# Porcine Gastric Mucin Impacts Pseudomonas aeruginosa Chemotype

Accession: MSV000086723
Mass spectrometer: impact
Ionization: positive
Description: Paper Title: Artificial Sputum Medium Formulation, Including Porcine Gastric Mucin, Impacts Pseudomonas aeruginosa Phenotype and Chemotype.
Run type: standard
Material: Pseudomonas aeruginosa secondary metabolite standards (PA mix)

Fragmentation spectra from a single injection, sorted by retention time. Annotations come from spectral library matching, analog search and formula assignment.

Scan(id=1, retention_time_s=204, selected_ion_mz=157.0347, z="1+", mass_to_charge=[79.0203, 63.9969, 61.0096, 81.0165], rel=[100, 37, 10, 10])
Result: The ion is C4H13O2S2+.
Assigned peaks: 79.0203 C2H7OS+ (C2H6OS lost); 61.0096 C2H5S+ (C2H8O2S lost)

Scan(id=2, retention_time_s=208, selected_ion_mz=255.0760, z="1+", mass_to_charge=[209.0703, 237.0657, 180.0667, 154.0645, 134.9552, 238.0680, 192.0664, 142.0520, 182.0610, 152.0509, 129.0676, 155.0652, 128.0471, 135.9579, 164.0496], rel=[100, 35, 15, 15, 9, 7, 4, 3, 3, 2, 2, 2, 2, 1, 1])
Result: Likely formula C14H10N2O3 ([M+H]+, ion C14H11N2O3+).
Assigned peaks: 237.0657 C14H9N2O2+ (H2O lost); 209.0703 C13H9N2O+ (CH2O2 lost); 154.0645 C11H8N+ (C3H3NO3 lost)

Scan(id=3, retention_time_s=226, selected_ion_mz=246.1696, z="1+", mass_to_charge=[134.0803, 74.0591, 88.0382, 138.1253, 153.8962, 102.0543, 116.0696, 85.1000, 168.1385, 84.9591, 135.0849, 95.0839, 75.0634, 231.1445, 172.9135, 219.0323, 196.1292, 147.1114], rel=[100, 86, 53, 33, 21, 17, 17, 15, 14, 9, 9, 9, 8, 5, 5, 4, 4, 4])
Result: The ion is C12H24NO4+.
Assigned peaks: 168.1385 C10H18NO+ (C2H6O3 lost); 134.0803 C5H12NO3+ (C7H12O lost); 116.0696 C5H10NO2+ (C7H14O2 lost); 102.0543 C4H8NO2+ (C8H16O2 lost); 88.0382 C3H6NO2+ (C9H18O2 lost); 85.1000 C6H13+ (C6H11NO4 lost); 74.0591 C3H8NO+ (C9H16O3 lost)

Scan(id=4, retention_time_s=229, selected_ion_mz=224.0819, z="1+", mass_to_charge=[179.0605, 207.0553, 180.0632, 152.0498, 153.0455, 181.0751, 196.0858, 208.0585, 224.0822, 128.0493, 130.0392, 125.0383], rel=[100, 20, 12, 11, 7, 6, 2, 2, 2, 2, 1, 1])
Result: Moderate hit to phenazine-1-carboxamide, NC(=O)c1cccc2nc3ccccc3nc12; C13H9N3O as [M+H]+. The formula is firmer than the structure.
Assigned peaks: 224.0822 precursor; 207.0553 C13H7N2O+ (NH3 lost); 179.0605 C12H7N2+ (CH3NO lost); 152.0498 C11H6N+ (C2H4N2O lost); 130.0392 C7H4N3+ (C6H6O lost); 128.0493 C9H6N+ (C4H4N2O lost)

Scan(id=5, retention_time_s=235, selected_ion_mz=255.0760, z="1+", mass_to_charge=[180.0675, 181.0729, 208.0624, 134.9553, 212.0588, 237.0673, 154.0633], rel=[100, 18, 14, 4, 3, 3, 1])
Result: Likely formula C14H10N2O3 ([M+H]+, ion C14H11N2O3+).
Possible structures for C14H10N2O3 [M+H]+ (probability): 6-(hydroxymethyl)phenazine-1-carboxylic acid, O=C(O)c1cccc2nc3c(CO)cccc3nc12: 0.34; not listed: 0.66
Assigned peaks: 208.0624 C13H8N2O+•; 180.0675 C12H8N2+•

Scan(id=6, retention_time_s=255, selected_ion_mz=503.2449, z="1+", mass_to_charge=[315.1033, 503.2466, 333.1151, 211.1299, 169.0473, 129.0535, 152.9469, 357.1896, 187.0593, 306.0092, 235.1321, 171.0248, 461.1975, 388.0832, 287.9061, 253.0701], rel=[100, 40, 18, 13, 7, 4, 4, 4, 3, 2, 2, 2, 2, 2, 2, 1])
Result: Likely formula C22H40O11 ([M+Na]+, ion C22H40NaO11+).
Possible structures for C22H40O11 [M+Na]+ (probability): CCCCCCCC(CC(=O)O)OC1OC(C)C(O)C(OC2OC(C)C(O)C(O)C2O)C1O: 0.13; CCCCCCCC(CC(=O)O)OC1OC(C)C(O)C(O)C1OC1OC(C)C(O)C(O)C1O: 0.12; not listed: 0.75
Assigned peaks: 503.2466 precursor; 333.1151 C12H22NaO9+ (C10H18O2 lost); 315.1033 C12H20NaO8+ (C10H20O3 lost); 211.1299 C10H20NaO3+; 169.0473 C6H10NaO4+; 129.0535 C6H9O3+

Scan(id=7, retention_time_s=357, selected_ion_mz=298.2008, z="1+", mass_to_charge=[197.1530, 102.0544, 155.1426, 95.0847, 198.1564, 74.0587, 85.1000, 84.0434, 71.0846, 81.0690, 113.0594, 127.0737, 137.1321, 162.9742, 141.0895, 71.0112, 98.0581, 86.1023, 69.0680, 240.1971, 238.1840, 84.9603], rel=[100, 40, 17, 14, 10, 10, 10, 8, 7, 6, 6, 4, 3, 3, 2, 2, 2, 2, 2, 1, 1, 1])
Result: Putatively 3-oxo-C12 homoserine lactone (C16H27NO4, [M+H]+): CCCCCCCCCC(=O)CC(=O)NC1CCOC1=O.
Assigned peaks: 197.1530 C12H21O2+ (piece *C(=O)CC(=O)CCCCCCCCC); 155.1426 C10H19O+ (piece *C(=O)CCCCCCCCC); 102.0544 C4H8NO2+ (piece *NC1CCOC1=O); 95.0847 C7H11+; 85.1000 C6H13+ (piece *CCCCCC); 84.0434 C4H6NO+; 81.0690 C6H9+

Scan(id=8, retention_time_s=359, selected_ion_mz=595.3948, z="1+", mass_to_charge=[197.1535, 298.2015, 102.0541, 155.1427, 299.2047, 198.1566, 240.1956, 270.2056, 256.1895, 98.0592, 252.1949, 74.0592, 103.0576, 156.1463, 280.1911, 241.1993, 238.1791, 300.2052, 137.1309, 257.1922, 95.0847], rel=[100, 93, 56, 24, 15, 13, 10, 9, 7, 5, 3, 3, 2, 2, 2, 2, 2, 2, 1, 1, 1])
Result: The ion is C32H55N2O8+. Likely class: Carboxylic acids and derivatives.
Assigned peaks: 298.2015 C16H28NO4+; 270.2056 C15H28NO3+; 256.1895 C14H26NO3+; 240.1956 C14H26NO2+; 197.1535 C12H21O2+; 155.1427 C10H19O+; 102.0541 C4H8NO2+; 98.0592 C5H8NO+

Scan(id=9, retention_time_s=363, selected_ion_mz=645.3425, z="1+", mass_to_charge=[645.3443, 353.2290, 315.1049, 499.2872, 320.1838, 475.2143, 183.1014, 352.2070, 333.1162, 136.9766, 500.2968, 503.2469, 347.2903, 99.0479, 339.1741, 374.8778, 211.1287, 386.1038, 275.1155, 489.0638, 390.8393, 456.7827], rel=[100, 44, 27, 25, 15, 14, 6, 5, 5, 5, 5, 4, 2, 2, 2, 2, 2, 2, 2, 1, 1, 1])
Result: Likely formula C30H54O13 ([M+Na]+, ion C30H54NaO13+).
Possible structures for C30H54O13 [M+Na]+ (probability): CCCCCCCC(CC(=O)O)OC(=O)CC(CCCCC)OC1OC(C)C(O)C(O)C1OC1OC(C)C(O)C(O)C1O: 0.25; CCCCCCCC(CC(=O)OC(CCCCC)CC(=O)O)OC1OC(C)C(O)C(O)C1OC1OC(C)C(O)C(O)C1O: 0.12; not listed: 0.63
Assigned peaks: 645.3443 precursor; 499.2872 C24H44NaO9+ (C6H10O4 lost); 353.2290 C18H34NaO5+; 347.2903 C21H40NaO2+; 315.1049 C12H20NaO8+; 183.1014 C10H15O3+

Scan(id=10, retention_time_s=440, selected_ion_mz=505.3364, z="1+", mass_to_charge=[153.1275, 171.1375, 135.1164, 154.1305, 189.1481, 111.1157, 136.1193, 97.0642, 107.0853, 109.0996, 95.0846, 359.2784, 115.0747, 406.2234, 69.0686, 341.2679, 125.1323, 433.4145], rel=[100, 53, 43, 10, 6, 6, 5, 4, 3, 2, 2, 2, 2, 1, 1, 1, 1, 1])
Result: [M+H]+, C26H48O9, CCCCCCCC(CC(=O)O)OC(=O)CC(CCCCCCC)OC1OC(C)C(O)C(O)C1O, Rha-C10-C10 [level 2] A positional isomer or stereoisomer could give the same spectrum.
Assigned peaks: 359.2784 C20H39O5+ (C6H10O4 lost); 341.2679 C20H37O4+ (C6H12O5 lost); 189.1481 C10H21O3+; 171.1375 C10H19O2+; 153.1275 C10H17O+; 135.1164 C10H15+; 125.1323 C9H17+; 115.0747 C6H11O2+; 111.1157 C8H15+; 107.0853 C8H11+; 97.0642 C6H9O+; 95.0846 C7H11+

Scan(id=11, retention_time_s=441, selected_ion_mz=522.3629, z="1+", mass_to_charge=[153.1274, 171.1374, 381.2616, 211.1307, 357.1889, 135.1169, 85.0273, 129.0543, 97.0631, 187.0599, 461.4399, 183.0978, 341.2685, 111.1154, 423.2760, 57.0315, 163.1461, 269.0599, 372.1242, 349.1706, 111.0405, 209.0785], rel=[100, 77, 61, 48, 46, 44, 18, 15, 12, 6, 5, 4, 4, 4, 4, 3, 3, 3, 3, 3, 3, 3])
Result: The ion is C26H52NO9+. This ion alone may not settle the call.
Assigned peaks: 187.0599 C8H11O5+; 171.1374 C10H19O2+; 153.1274 C10H17O+; 135.1169 C10H15+; 129.0543 C6H9O3+; 85.0273 C4H5O2+

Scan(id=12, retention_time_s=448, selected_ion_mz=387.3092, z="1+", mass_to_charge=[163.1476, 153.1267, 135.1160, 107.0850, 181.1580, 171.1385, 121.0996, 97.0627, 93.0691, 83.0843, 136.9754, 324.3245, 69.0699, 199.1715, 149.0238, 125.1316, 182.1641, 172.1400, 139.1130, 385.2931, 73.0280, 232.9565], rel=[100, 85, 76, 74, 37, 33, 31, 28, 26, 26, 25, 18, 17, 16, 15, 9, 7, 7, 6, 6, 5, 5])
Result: Likely formula C22H42O5 ([M+H]+, ion C22H43O5+).
Possible structures for C22H42O5 [M+H]+ (probability): 3-(10-hydroxydecanoyloxy)dodecanoic acid, CCCCCCCCCC(CC(=O)O)OC(=O)CCCCCCCCCO: 0.18; 3-hydroxydecanoyl 3-hydroxydodecanoate, CCCCCCCCCC(O)CC(=O)OC(=O)CC(O)CCCCCCC: 0.16; not listed: 0.66
Assigned peaks: 181.1580 C12H21O+; 171.1385 C10H19O2+; 163.1476 C12H19+; 153.1267 C10H17O+; 135.1160 C10H15+; 125.1316 C9H17+; 107.0850 C8H11+; 93.0691 C7H9+; 73.0280 C3H5O2+; 69.0699 C5H9+
